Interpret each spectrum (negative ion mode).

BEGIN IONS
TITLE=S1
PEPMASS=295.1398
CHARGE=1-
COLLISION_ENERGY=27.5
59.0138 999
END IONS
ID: Ion formula C12H23O8-; adduct and structure open.
Fragment ions: 59.0138: C2H3O2-

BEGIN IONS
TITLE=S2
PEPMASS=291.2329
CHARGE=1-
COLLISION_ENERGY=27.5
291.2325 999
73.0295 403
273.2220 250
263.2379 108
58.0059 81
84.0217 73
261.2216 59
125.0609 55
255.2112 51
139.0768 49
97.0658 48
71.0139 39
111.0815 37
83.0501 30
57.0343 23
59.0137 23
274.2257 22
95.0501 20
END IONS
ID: Likely formula C19H32O2 ([M-H]-, ion C19H31O2-).
Fragment ions: 57.0343: C3H5O- | 59.0137: C2H3O2- | 71.0139: C3H3O2- | 73.0295: C3H5O2- | 83.0501: C5H7O- | 95.0501: C6H7O- | 97.0658: C6H9O- | 111.0815: C7H11O- | 125.0609: C7H9O2- | 139.0768: C8H11O2- | 263.2379: C18H31O- loss of CO | 291.2325: precursor

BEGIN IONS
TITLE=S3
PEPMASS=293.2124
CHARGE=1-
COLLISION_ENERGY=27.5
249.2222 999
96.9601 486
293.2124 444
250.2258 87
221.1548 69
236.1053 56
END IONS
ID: Ion formula C18H29O3-; adduct and structure open.
Fragment ions: 221.1548: C14H21O2- loss of C4H8O | 249.2222: C17H29O- loss of CO2 | 293.2124: precursor

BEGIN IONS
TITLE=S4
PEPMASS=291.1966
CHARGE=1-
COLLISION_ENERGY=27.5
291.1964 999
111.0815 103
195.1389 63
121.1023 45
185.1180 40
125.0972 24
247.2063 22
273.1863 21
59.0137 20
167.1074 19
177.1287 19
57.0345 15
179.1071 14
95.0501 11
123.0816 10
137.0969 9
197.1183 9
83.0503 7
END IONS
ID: Tentative: FA 18:4;O (C18H28O3, [M-H]-).
Fragment ions: 57.0345: C3H5O- | 59.0137: C2H3O2- | 83.0503: C5H7O- | 95.0501: C6H7O- | 111.0815: C7H11O- | 137.0969: C9H13O- | 167.1074: C10H15O2- | 177.1287: C12H17O- | 195.1389: C12H19O2- loss of C6H8O | 273.1863: C18H25O2- loss of H2O | 291.1964: precursor

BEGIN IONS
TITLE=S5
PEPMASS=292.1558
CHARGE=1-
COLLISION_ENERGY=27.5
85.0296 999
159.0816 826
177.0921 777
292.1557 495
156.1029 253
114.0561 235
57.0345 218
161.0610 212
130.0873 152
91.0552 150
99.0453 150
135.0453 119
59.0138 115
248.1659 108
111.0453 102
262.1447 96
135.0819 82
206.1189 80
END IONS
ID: Likely formula C16H23NO4 ([M-H]-, ion C16H22NO4-).
Fragment ions: 57.0345: C3H5O- | 59.0138: C2H3O2- | 85.0296: C4H5O2- | 91.0552: C7H7- | 99.0453: C5H7O2- | 111.0453: C6H7O2- | 114.0561: C5H8NO2- | 130.0873: C6H12NO2- | 135.0453: C8H7O2- | 135.0819: C9H11O- | 156.1029: C8H14NO2- | 159.0816: C11H11O- | 161.0610: C10H9O2- | 177.0921: C11H13O2- | 206.1189: C12H16NO2- loss of C4H6O2 | 248.1659: C15H22NO2- loss of CO2 | 262.1447: C15H20NO3- loss of CH2O | 292.1557: precursor

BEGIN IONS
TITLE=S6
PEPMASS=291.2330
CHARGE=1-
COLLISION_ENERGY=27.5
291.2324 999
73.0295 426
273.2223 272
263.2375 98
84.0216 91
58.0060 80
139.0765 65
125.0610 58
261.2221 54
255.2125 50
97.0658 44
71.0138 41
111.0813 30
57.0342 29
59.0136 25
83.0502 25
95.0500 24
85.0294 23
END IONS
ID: Likely formula C19H32O2 ([M-H]-, ion C19H31O2-).
Fragment ions: 57.0342: C3H5O- | 59.0136: C2H3O2- | 71.0138: C3H3O2- | 73.0295: C3H5O2- | 83.0502: C5H7O- | 85.0294: C4H5O2- | 95.0500: C6H7O- | 97.0658: C6H9O- | 111.0813: C7H11O- | 125.0610: C7H9O2- | 139.0765: C8H11O2- | 255.2125: C19H27- loss of 2 H2O | 261.2221: C18H29O- loss of CH2O | 273.2223: C19H29O- loss of H2O | 291.2324: precursor

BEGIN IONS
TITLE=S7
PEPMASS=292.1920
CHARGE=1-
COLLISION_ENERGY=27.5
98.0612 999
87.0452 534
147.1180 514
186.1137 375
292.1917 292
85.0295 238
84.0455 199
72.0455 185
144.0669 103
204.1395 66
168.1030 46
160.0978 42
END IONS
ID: Likely formula C17H27NO3 ([M-H]-, ion C17H26NO3-).
Fragment ions: 72.0455: C3H6NO- | 84.0455: C4H6NO- | 85.0295: C4H5O2- | 87.0452: C4H7O2- | 98.0612: C5H8NO- | 144.0669: C6H10NO3- | 147.1180: C11H15- | 160.0978: C7H14NO3- | 168.1030: C9H14NO2- | 186.1137: C9H16NO3- | 204.1395: C13H18NO- loss of C4H8O2 | 292.1917: precursor
Ranked candidates for C17H27NO3 [M-H]-: 9% CC=CC=CC=CCCC=CC(=O)NCC(C)(O)C(C)O (in silico) | 3% CC=CC=CC=CCCC=CC(=O)NCC(O)(CC)CO (in silico) | 88% none of these

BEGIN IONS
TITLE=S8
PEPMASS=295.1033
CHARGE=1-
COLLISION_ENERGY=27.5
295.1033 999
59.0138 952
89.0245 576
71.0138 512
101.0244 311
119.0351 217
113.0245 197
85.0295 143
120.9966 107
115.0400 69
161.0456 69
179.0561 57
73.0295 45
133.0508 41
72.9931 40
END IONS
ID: Ion formula C11H19O9-; adduct and structure open.
Fragment ions: 59.0138: C2H3O2- | 71.0138: C3H3O2- | 72.9931: C2HO3- | 73.0295: C3H5O2- | 85.0295: C4H5O2- | 89.0245: C3H5O3- | 101.0244: C4H5O3- | 113.0245: C5H5O3- | 115.0400: C5H7O3- | 119.0351: C4H7O4- | 133.0508: C5H9O4- | 161.0456: C6H9O5- | 179.0561: C6H11O6- | 295.1033: precursor

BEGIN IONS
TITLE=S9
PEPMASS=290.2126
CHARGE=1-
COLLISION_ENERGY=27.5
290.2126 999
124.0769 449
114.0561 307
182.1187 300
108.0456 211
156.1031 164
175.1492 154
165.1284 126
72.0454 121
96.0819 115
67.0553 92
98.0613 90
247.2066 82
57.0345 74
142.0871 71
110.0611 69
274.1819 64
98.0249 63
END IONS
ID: Likely formula C18H29NO2 ([M-H]-, ion C18H28NO2-).
Fragment ions: 57.0345: C3H5O- | 67.0553: C5H7- | 72.0454: C3H6NO- | 96.0819: C6H10N- | 98.0249: C4H4NO2- | 98.0613: C5H8NO- | 108.0456: C6H6NO- | 110.0611: C6H8NO- | 114.0561: C5H8NO2- | 124.0769: C7H10NO- | 142.0871: C7H12NO2- | 156.1031: C8H14NO2- | 165.1284: C11H17O- | 175.1492: C13H19- | 182.1187: C10H16NO2- | 247.2066: C17H27O- loss of HNCO | 274.1819: C17H24NO2- loss of CH4 | 290.2126: precursor
Ranked candidates for C18H29NO2 [M-H]-: 43% N-(2-hydroxy-2-methylpropyl)tetradeca-2,4,8,11-tetraenamide, CCC=CCC=CCCC=CC=CC(=O)NCC(C)(C)O | 57% none of these

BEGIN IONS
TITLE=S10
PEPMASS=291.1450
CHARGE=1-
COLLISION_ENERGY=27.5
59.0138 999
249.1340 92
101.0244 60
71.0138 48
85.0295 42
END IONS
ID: Ion formula C13H23O7-; adduct and structure open.
Fragment ions: 59.0138: C2H3O2- | 71.0138: C3H3O2- | 85.0295: C4H5O2- | 101.0244: C4H5O3- | 249.1340: C11H21O6- loss of C2H2O

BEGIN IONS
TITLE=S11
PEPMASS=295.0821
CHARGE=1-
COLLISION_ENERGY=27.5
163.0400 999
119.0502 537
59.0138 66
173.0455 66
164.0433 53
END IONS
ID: Likely formula C14H16O7 ([M-H]-, ion C14H15O7-).
Fragment ions: 59.0138: C2H3O2- | 119.0502: C8H7O- | 163.0400: C9H7O3- | 173.0455: C7H9O5-

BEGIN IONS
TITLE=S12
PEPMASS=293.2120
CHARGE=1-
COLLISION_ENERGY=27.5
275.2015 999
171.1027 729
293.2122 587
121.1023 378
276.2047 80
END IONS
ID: C18H30O3, seen as [M-H]-: FA 18:3;O.
Fragment ions: 121.1023: C9H13- | 171.1027: C9H15O3- | 275.2015: C18H27O2- loss of H2O | 293.2122: precursor

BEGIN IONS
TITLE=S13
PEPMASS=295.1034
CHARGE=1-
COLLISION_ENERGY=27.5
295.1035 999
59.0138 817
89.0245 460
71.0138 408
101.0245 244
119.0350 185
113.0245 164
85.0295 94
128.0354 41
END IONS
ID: Ion formula C11H19O9-; adduct and structure open.
Fragment ions: 59.0138: C2H3O2- | 71.0138: C3H3O2- | 85.0295: C4H5O2- | 89.0245: C3H5O3- | 101.0245: C4H5O3- | 113.0245: C5H5O3- | 119.0350: C4H7O4- | 295.1035: precursor

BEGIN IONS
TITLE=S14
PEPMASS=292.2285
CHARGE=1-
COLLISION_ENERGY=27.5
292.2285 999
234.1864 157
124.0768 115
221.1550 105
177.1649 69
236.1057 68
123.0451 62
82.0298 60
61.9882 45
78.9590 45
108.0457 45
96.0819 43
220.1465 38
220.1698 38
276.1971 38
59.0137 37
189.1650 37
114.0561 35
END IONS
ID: Ion formula C18H30NO2-; adduct and structure open.
Fragment ions: 59.0137: C2H3O2- | 82.0298: C4H4NO- | 96.0819: C6H10N- | 108.0457: C6H6NO- | 114.0561: C5H8NO2- | 123.0451: C7H7O2- | 124.0768: C7H10NO- | 177.1649: C13H21- | 189.1650: C14H21- | 220.1465: C14H20O2-• | 221.1550: C14H21O2- loss of C4H9N | 234.1864: C15H24NO- loss of C3H6O | 276.1971: C17H26NO2- loss of CH4 | 292.2285: precursor

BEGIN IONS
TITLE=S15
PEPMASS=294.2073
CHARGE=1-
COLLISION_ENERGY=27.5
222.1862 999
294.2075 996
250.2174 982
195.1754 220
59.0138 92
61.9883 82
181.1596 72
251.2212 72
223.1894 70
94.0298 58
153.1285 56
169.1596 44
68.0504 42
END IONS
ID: Likely formula C17H29NO3 ([M-H]-, ion C17H28NO3-).
Fragment ions: 59.0138: C2H3O2- | 68.0504: C4H6N- | 94.0298: C5H4NO- | 153.1285: C10H17O- | 169.1596: C11H21O- | 181.1596: C12H21O- | 195.1754: C13H23O- loss of C4H5NO2 | 222.1862: C14H24NO- loss of C3H4O2 | 250.2174: C16H28NO- loss of CO2 | 294.2075: precursor

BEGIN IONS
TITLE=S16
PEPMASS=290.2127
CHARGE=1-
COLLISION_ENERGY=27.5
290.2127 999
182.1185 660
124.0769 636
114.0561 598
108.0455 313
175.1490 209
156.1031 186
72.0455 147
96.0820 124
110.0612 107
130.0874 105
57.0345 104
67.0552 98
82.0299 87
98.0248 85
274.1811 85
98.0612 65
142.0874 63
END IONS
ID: Likely formula C18H29NO2 ([M-H]-, ion C18H28NO2-).
Fragment ions: 57.0345: C3H5O- | 67.0552: C5H7- | 72.0455: C3H6NO- | 82.0299: C4H4NO- | 96.0820: C6H10N- | 98.0248: C4H4NO2- | 98.0612: C5H8NO- | 108.0455: C6H6NO- | 110.0612: C6H8NO- | 114.0561: C5H8NO2- | 124.0769: C7H10NO- | 130.0874: C6H12NO2- | 142.0874: C7H12NO2- | 156.1031: C8H14NO2- | 175.1490: C13H19- | 182.1185: C10H16NO2- | 274.1811: C17H24NO2- loss of CH4 | 290.2127: precursor
Ranked candidates for C18H29NO2 [M-H]-: 43% N-(2-hydroxy-2-methylpropyl)tetradeca-2,4,8,11-tetraenamide, CCC=CCC=CCCC=CC=CC(=O)NCC(C)(C)O | 57% none of these

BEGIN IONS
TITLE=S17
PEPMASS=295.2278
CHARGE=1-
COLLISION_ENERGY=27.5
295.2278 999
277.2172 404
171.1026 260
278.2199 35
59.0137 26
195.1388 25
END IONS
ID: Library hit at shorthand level: FA 18:2;O | C18H32O3 | [M-H]-.
Fragment ions: 59.0137: C2H3O2- | 171.1026: C9H15O3- | 277.2172: C18H29O2- loss of H2O | 295.2278: precursor

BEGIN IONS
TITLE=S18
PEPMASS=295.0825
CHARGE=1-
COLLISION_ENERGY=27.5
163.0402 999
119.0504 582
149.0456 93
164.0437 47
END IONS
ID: Likely formula C14H16O7 ([M-H]-, ion C14H15O7-).
Fragment ions: 119.0504: C8H7O- | 149.0456: C5H9O5- | 163.0402: C9H7O3-

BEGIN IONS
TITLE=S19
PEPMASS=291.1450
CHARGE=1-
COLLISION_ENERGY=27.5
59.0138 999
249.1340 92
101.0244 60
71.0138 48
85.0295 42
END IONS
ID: Ion formula C13H23O7-; adduct and structure open. Likely class: Fatty Acyls.
Fragment ions: 59.0138: C2H3O2- | 71.0138: C3H3O2- | 85.0295: C4H5O2- | 101.0244: C4H5O3- | 249.1340: C11H21O6- loss of C2H2O

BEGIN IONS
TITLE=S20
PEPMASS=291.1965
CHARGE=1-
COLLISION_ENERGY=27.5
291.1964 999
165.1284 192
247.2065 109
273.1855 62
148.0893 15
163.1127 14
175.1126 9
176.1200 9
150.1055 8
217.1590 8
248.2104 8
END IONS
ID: Likely formula C18H28O3 ([M-H]-, ion C18H27O3-).
Fragment ions: 163.1127: C11H15O- | 165.1284: C11H17O- | 175.1126: C12H15O- | 247.2065: C17H27O- loss of CO2 | 291.1964: precursor
Ranked candidates for C18H28O3 [M-H]-: 28% 8-[3-oxo-2-[(E)-pent-2-enyl]cyclopenten-1-yl]octanoic acid, CCC=CCC1=C(CCCCCCCC(=O)O)CCC1=O | 12% 10-OPDA, CCC=CCC1C=CC(=O)C1CCCCCCCC(=O)O | 4% CCCCC=CC1CCC(=O)C1CC=CCCCC(=O)O | 56% none of these

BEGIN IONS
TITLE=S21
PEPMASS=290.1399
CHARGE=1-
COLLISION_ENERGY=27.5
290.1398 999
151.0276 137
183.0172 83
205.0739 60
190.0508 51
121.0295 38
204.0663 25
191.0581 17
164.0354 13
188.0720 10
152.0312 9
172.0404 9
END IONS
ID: Likely formula C16H21NO4 ([M-H]-, ion C16H20NO4-). Likely class: Benzene and substituted derivatives.
Fragment ions: 121.0295: C7H5O2- | 151.0276: C7H5NO3-• | 164.0354: C8H6NO3- | 172.0404: C10H6NO2- | 188.0720: C11H10NO2- | 190.0508: C10H8NO3- | 204.0663: C11H10NO3- loss of C5H10O | 290.1398: precursor

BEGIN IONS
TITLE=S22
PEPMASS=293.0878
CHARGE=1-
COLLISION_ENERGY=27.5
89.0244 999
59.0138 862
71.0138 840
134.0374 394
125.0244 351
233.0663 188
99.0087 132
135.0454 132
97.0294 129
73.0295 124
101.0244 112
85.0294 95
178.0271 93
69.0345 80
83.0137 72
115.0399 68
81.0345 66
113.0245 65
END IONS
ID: Ion formula C11H17O9-; adduct and structure open.
Fragment ions: 59.0138: C2H3O2- | 69.0345: C4H5O- | 71.0138: C3H3O2- | 73.0295: C3H5O2- | 81.0345: C5H5O- | 83.0137: C4H3O2- | 85.0294: C4H5O2- | 89.0244: C3H5O3- | 97.0294: C5H5O2- | 99.0087: C4H3O3- | 101.0244: C4H5O3- | 113.0245: C5H5O3- | 115.0399: C5H7O3- | 125.0244: C6H5O3- | 134.0374: C8H6O2-• | 135.0454: C8H7O2- | 233.0663: C9H13O7- loss of C2H4O2

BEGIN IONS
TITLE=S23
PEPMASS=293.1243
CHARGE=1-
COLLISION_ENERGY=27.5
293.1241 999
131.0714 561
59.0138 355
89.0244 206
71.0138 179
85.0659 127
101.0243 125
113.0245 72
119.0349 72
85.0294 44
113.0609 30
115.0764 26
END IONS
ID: Likely formula C12H22O8 ([M-H]-, ion C12H21O8-).
Fragment ions: 59.0138: C2H3O2- | 71.0138: C3H3O2- | 85.0294: C4H5O2- | 85.0659: C5H9O- | 89.0244: C3H5O3- | 101.0243: C4H5O3- | 113.0245: C5H5O3- | 113.0609: C6H9O2- | 115.0764: C6H11O2- | 119.0349: C4H7O4- | 131.0714: C6H11O3- | 293.1241: precursor

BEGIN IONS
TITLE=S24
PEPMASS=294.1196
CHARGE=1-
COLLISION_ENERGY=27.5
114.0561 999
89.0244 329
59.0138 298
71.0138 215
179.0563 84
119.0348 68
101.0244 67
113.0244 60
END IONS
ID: Ion formula C11H20NO8-; adduct and structure open.
Fragment ions: 59.0138: C2H3O2- | 71.0138: C3H3O2- | 89.0244: C3H5O3- | 101.0244: C4H5O3- | 113.0244: C5H5O3- | 114.0561: C5H8NO2- | 119.0348: C4H7O4- | 179.0563: C6H11O6-

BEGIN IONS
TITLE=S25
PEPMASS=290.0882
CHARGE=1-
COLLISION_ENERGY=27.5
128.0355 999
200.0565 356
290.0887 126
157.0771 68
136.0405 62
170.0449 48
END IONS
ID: Likely formula C11H17NO8 ([M-H]-, ion C11H16NO8-).
Fragment ions: 128.0355: C5H6NO3- | 136.0405: C7H6NO2- | 200.0565: C8H10NO5- loss of C3H6O3 | 290.0887: precursor
Ranked candidates for C11H17NO8 [M-H]-: 30% N-Fructosyl pyroglutamate, O=C(O)C1CCC(=O)N1CC1(O)OC(CO)C(O)C1O | 17% O=C(O)C1CCC(=O)N1CC1(O)OCC(O)C(O)C1O | 5% O=C(CN1C(=O)CCC1C(=O)O)C(O)C(O)C(O)CO | 48% none of these

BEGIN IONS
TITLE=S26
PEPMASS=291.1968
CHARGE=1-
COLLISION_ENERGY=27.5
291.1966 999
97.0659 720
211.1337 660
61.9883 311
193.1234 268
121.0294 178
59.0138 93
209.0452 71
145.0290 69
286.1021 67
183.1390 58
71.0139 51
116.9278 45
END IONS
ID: Ion formula C18H27O3-; adduct and structure open.
Fragment ions: 59.0138: C2H3O2- | 71.0139: C3H3O2- | 97.0659: C6H9O- | 121.0294: C7H5O2- | 145.0290: C9H5O2- | 183.1390: C11H19O2- | 193.1234: C12H17O2- loss of C6H10O | 211.1337: C12H19O3- loss of C6H8 | 291.1966: precursor

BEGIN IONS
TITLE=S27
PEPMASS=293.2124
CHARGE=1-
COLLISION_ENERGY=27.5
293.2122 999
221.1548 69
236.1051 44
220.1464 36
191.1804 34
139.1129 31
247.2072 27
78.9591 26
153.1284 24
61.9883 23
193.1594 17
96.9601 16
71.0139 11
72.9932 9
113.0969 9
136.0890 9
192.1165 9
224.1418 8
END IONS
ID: Ion formula C18H29O3-; adduct and structure open.
Fragment ions: 71.0139: C3H3O2- | 72.9932: C2HO3- | 113.0969: C7H13O- | 136.0890: C9H12O-• | 139.1129: C9H15O- | 153.1284: C10H17O- | 191.1804: C14H23- | 192.1165: C12H16O2-• | 193.1594: C13H21O- | 221.1548: C14H21O2- loss of C4H8O | 224.1418: C13H20O3-• | 247.2072: C17H27O- loss of CH2O2 | 293.2122: precursor

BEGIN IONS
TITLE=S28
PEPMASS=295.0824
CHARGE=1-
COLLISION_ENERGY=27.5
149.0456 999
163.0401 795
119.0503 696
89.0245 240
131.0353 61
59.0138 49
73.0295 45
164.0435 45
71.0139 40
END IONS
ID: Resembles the [M-H]- spectrum of 4-[(E)-3-(3,4-dihydroxyphenyl)prop-2-enoyl]oxy-2,3-dihydroxy-2-methylbutanoic acid (CC(O)(C(=O)O)C(O)COC(=O)C=Cc1ccc(O)c(O)c1, m/z 311.0772); the precursor differs by -O. That gives C14H16O7 ([M-H]-). Probably one oxygen fewer (a deoxy form); the site is not known.
Fragment ions: 59.0138: C2H3O2- | 71.0139: C3H3O2- | 73.0295: C3H5O2- | 89.0245: C3H5O3- | 119.0503: C8H7O- | 131.0353: C5H7O4- | 149.0456: C5H9O5- | 163.0401: C9H7O3-

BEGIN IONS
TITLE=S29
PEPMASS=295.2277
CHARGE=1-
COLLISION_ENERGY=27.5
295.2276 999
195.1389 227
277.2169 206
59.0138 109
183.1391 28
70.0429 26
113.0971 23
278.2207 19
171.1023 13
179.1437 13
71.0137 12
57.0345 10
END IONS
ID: Ion formula C18H31O3-; adduct and structure open. Likely class: Fatty Acyls.
Fragment ions: 57.0345: C3H5O- | 59.0138: C2H3O2- | 71.0137: C3H3O2- | 113.0971: C7H13O- | 171.1023: C9H15O3- | 179.1437: C12H19O- | 183.1391: C11H19O2- | 195.1389: C12H19O2- | 295.2276: precursor

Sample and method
Organism listed for the study: Zanthoxylum armatum
MS platform: Q Exactive
Dataset: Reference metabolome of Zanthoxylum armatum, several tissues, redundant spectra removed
